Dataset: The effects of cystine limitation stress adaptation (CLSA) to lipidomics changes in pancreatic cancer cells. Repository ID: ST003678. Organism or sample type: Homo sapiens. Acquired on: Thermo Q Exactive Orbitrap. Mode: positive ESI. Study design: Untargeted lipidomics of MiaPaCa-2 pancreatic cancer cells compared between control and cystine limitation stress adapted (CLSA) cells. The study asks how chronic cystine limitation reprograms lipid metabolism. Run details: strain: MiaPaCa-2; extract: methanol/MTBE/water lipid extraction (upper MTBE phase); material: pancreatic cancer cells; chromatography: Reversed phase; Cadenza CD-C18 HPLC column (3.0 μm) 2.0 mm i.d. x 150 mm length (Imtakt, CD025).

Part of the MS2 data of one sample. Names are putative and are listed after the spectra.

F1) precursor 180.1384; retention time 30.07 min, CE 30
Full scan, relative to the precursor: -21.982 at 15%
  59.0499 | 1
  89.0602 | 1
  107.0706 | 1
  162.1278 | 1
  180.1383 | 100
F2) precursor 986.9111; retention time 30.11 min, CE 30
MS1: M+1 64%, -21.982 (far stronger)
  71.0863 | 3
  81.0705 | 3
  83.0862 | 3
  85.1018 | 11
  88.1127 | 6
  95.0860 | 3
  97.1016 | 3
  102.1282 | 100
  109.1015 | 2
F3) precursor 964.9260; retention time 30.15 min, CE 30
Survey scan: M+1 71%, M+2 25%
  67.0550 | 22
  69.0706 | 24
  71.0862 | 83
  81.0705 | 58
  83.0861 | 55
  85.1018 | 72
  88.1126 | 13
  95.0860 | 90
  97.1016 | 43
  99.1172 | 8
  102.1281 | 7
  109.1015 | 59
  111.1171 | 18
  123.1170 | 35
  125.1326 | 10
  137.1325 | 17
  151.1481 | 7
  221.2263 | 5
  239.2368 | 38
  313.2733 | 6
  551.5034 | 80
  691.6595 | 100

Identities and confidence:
F1 (180.1384): Ion formula C11H18NO+; adduct and structure open. (p = 0.96).
Fragment ions: m/z 59.0499 C3H7O+; m/z 162.1278 C11H16N+; m/z 180.1383 C11H18NO+ precursor
F2 (986.9111): Ion formula C63H120NO6+; adduct and structure open. (p = 0.95).
Fragment ions: m/z 85.1018 C6H13+
F3 (964.9260): Ion formula C61H122NO6+; adduct and structure open.
Fragment ions: m/z 67.0550 C5H7+; m/z 69.0706 C5H9+; m/z 71.0862 C5H11+; m/z 81.0705 C6H9+; m/z 83.0861 C6H11+; m/z 85.1018 C6H13+; m/z 95.0860 C7H11+; m/z 97.1016 C7H13+; m/z 99.1172 C7H15+; m/z 109.1015 C8H13+; m/z 111.1171 C8H15+; m/z 123.1170 C9H15+; m/z 125.1326 C9H17+; m/z 137.1325 C10H17+; m/z 151.1481 C11H19+; m/z 221.2263 C16H29+; m/z 239.2368 C16H31O+; m/z 313.2733 C19H37O3+; m/z 551.5034 C35H67O4+; m/z 691.6595 C45H87O4+
